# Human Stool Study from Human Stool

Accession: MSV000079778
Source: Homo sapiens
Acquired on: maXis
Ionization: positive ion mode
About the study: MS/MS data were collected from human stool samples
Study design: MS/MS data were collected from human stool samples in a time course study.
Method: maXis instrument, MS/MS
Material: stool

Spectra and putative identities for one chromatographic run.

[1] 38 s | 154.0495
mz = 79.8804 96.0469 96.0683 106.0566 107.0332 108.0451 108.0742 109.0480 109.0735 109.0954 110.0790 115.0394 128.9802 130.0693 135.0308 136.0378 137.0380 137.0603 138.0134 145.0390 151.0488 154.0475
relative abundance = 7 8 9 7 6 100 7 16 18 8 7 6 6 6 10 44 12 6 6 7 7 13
ann = - - - - - [C6H6NO+ loss of CH2O2] - - - - - [C5H7O3+ loss of C2HN] - - - [C7H6NO2+ loss of H2O] - - - - - -
Best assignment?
C7H8NO3+; most likely C7H7NO3 as [M+H]+. No structure assigned.

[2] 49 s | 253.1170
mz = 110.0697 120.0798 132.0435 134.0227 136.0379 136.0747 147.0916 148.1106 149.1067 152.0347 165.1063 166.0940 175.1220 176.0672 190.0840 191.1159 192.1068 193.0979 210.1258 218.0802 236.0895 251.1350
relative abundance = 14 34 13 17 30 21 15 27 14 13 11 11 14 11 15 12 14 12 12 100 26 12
ann = - [C8H10N+] [C8H6NO+] [C7H4NO2+] [C7H6NO2+] [C8H10NO+] [C9H11N2+] [C10H14N+] [C9H13N2+] [C7H6NO3+] - - [C11H15N2+ loss of CH2O4] - - - - [C10H13N2O2+ loss of C2H4O2] - [C12H12NO3+ loss of H2O + NH3] [C12H14NO4+ loss of NH3] -
What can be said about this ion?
Best ion formula, uncertain: C12H17N2O4+.

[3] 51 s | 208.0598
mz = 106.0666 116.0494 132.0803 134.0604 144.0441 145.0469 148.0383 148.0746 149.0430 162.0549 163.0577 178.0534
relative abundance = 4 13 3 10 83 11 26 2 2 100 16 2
ann = - [C8H6N+ loss of C2H4O4] - [C8H8NO+ loss of C2H2O3] [C9H6NO+ loss of CH2O2 + H2O] - [C8H6NO2+ loss of C2H4O2] - - [C9H8NO2+ loss of CH2O2] - -
What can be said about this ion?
C10H10NO4+; most likely C10H9NO4 as [M+H]+. No structure assigned. Likely class: Indoles and derivatives.
Chance of each structure for C10H9NO4 [M+H]+: 2-(7-hydroxy-2-oxo-1,3-dihydroindol-3-yl)acetic acid, O=C(O)CC1C(=O)Nc2c(O)cccc21 0.14; 2-(6-hydroxy-2-oxo-1,3-dihydroindol-3-yl)acetic acid, O=C(O)CC1C(=O)Nc2cc(O)ccc21 0.05; 2-(5-hydroxy-2-oxo-1,3-dihydroindol-3-yl)acetic acid, O=C(O)CC1C(=O)Nc2ccc(O)cc21 (in silico) 0.03; none of these 0.78

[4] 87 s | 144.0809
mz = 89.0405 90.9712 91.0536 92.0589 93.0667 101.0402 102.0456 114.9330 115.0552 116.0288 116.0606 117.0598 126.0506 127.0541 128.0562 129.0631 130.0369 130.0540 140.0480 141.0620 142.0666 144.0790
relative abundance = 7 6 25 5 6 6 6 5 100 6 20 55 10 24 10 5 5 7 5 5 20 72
ann = [C7H5+ loss of C3H5N] - [C7H7+ loss of C3H3N] - - [C8H5+ loss of C2H5N] - - [C9H7+ loss of CH3N] - - - - [C10H7+ loss of NH3] - - - - - - - [precursor]
Identity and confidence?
Composition C10H10N+; not identified further. Likely class: Indoles and derivatives.

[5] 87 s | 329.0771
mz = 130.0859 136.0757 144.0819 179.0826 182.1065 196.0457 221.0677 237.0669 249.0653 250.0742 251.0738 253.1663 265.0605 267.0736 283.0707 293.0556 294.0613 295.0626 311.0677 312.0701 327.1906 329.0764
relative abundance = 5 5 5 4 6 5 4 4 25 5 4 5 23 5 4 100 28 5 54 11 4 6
ann = - - [C10H10N+] - - - - [C14H9N2O2+ loss of C2H4O4] [C15H9N2O2+ loss of CH4O4] - - - [C15H9N2O3+ loss of CH2O2 + H2O] - [C15H11N2O4+ loss of CH2O2] [C16H9N2O4+ loss of 2 H2O] - - [C16H11N2O5+ loss of H2O] - - [precursor]
What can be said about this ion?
C16H13N2O6+; most likely C16H12N2O6 as [M+H]+. No structure assigned.
Chance of each structure for C16H12N2O6 [M+H]+: Actinocin, Cc1c2oc3c(C)ccc(C(=O)O)c3nc-2c(C(=O)O)c(N)c1=O 0.11; none of these 0.89

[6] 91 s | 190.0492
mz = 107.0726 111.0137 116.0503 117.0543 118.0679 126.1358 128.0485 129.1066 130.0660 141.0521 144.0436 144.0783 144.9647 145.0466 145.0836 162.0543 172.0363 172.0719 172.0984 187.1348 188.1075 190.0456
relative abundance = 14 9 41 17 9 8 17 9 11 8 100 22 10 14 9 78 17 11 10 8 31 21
ann = - - [C8H6N+ loss of C2H2O3] - - - [C9H6N+ loss of CH2O3] - - - [C9H6NO+ loss of CH2O2] - - - - [C9H8NO2+ loss of CO] - - - - - -
Which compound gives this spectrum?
C10H8NO3+; most likely C10H7NO3 as [M+H]+. No structure assigned.
Chance of each structure for C10H7NO3 [M+H]+: Kynurenic acid, O=C(O)c1cc(=O)c2ccccc2[nH]1 0.35; none of these 0.65

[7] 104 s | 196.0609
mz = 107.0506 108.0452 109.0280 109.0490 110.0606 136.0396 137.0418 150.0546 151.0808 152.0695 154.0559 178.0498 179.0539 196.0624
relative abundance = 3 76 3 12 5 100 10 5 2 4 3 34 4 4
ann = - [C6H6NO+ loss of C3H4O3] - - [C6H8NO+ loss of C3H2O3] [C7H6NO2+ loss of C2H4O2] - [C8H8NO2+ loss of CH2O2] - [C8H10NO2+ loss of CO2] - [C9H8NO3+ loss of H2O] - [precursor]
Annotation?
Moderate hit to N-Acetyl Mesalazine, CC(=O)Nc1ccc(O)c(C(=O)O)c1; C9H9NO4 as [M+H]+. The formula is firmer than the structure.

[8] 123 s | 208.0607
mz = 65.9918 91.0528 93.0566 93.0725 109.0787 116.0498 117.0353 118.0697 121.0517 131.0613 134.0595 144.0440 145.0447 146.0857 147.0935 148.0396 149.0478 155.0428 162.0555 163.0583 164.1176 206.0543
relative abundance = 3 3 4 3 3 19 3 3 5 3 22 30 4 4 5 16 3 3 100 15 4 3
ann = - - - - - [C8H6N+ loss of C2H4O4] - - - - [C8H8NO+ loss of C2H2O3] [C9H6NO+ loss of CH2O2 + H2O] - - - [C8H6NO2+ loss of C2H4O2] - - [C9H8NO2+ loss of CH2O2] - - -
Identity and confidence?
C10H10NO4+; most likely C10H9NO4 as [M+H]+. No structure assigned. Likely class: Indoles and derivatives.
Chance of each structure for C10H9NO4 [M+H]+: 2-(7-hydroxy-2-oxo-1,3-dihydroindol-3-yl)acetic acid, O=C(O)CC1C(=O)Nc2c(O)cccc21 0.14; 2-(6-hydroxy-2-oxo-1,3-dihydroindol-3-yl)acetic acid, O=C(O)CC1C(=O)Nc2cc(O)ccc21 0.05; 2-(5-hydroxy-2-oxo-1,3-dihydroindol-3-yl)acetic acid, O=C(O)CC1C(=O)Nc2ccc(O)cc21 (in silico) 0.03; none of these 0.78

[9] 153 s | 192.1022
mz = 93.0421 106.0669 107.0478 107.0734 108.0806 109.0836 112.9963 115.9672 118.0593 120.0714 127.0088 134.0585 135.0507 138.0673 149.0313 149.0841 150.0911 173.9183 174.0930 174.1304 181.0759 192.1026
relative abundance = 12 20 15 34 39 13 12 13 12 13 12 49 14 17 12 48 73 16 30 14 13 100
ann = - [C7H8N+ loss of C4H6O2] [C7H7O+ loss of C4H7NO] - [C7H10N+ loss of C4H4O2] - - - - - - [C8H8NO+ loss of C3H6O] - - - - [C9H12NO+ loss of C2H2O] - [C11H12NO+ loss of H2O] - - [precursor]
Identity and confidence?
Composition C11H14NO2+; not identified further.

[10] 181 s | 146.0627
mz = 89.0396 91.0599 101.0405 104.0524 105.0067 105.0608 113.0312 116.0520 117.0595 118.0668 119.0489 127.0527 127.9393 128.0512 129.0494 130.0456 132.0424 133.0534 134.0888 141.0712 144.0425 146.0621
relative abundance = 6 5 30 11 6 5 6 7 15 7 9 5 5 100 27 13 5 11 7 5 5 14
ann = - - [C5H9S+ loss of CH3NO] [C4H10NS+ loss of C2H2O] - - - [C5H10NS+ loss of CH2O] - [C5H12NS+ loss of CO] - - - [C6H10NS+ loss of H2O] - - - - - - - [precursor]
What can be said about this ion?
Composition C6H12NOS+; not identified further. Possibly formed in the source.

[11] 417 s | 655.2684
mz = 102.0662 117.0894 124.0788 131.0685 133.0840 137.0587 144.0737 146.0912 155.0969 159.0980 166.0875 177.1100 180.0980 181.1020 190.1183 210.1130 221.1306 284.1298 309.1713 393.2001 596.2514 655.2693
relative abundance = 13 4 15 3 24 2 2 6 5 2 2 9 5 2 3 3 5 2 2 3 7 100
ann = - [C6H13O2+] - - - - - - [C8H12FN2+] [C9H13F2+] - - [C8H13F3N+] - - - - - - - - [precursor]
What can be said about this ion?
Level 4: C35H37F3N2O7 | [M+H]+.

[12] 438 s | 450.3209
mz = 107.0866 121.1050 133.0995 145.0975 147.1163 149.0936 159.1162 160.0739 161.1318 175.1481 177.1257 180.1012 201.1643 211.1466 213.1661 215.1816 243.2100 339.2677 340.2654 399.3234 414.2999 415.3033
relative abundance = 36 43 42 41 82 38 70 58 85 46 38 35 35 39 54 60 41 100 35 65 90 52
ann = [C8H11+] - [C10H13+] - [C11H15+] - [C12H15+] - [C12H17+] [C13H19+] [C12H17O+] [C10H14NO2+] [C15H21+] [C16H19+] [C16H21+] [C16H23+] [C18H27+] [C24H35O+] [C23H34NO+] - [C26H40NO3+ loss of 2 H2O] -
What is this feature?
[M+H]+ of C26H43NO5: Glycoursodeoxycholic acid, CC(CCC(=O)NCC(=O)O)C1CCC2C3C(O)CC4CC(O)CCC4(C)C3CCC12C, or an isomer much like it. Likely class: Steroids and steroid derivatives.
Chance of each structure for C26H43NO5 [M+H]+: Glycoursodeoxycholic acid, CC(CCC(=O)NCC(=O)O)C1CCC2C3C(O)CC4CC(O)CCC4(C)C3CCC12C 0.20; glycodeoxycholic acid, CC(CCC(=O)NCC(=O)O)C1CCC2C3CCC4CC(O)CCC4(C)C3CC(O)C12C 0.06; Glycohyodeoxycholic acid, CC(CCC(=O)NCC(=O)O)C1CCC2C3CC(O)C4CC(O)CCC4(C)C3CCC12C 0.06; none of these 0.68
